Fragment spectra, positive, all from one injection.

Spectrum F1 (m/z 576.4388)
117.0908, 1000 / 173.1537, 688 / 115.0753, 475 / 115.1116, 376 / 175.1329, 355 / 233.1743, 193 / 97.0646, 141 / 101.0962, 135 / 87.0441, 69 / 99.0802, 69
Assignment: Unassigned. RT = 7.5 min

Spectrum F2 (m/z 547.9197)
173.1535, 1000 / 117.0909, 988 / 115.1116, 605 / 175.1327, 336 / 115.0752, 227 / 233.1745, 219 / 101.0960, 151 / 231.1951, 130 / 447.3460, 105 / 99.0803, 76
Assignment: Unassigned. RT = 7.4 min

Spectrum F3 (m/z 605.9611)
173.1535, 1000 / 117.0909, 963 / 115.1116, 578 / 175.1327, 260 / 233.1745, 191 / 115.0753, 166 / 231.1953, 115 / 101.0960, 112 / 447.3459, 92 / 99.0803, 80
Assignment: Unassigned. RT = 7.6 min

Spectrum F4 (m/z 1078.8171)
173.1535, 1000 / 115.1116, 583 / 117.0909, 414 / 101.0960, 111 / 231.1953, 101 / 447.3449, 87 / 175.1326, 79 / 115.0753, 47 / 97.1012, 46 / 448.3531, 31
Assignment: Unknown. RT = 7.3 min

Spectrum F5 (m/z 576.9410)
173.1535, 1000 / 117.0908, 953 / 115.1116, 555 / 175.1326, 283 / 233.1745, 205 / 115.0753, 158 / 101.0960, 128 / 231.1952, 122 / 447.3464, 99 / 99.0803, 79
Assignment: Unassigned. RT = 7.5 min

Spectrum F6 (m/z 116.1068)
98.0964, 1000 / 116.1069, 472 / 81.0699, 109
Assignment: Ion formula C6H14NO+; adduct and structure open. RT = 7.8 min.
Annotated peaks: 81.0699 = C6H9+; 98.0964 = C6H12N+; 116.1069 = C6H14NO+ (precursor)

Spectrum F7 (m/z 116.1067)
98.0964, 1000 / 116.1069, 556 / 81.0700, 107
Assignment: Ion formula C6H14NO+; adduct and structure open. RT = 7.4 min.
Annotated peaks: 81.0700 = C6H9+; 98.0964 = C6H12N+; 116.1069 = C6H14NO+ (precursor)

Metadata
Organism or sample type: Homo sapiens
MS platform: Q Exactive
Sample: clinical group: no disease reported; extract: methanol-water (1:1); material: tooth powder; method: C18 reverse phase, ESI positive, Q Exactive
Title: phase2 1000 teeth
Accession: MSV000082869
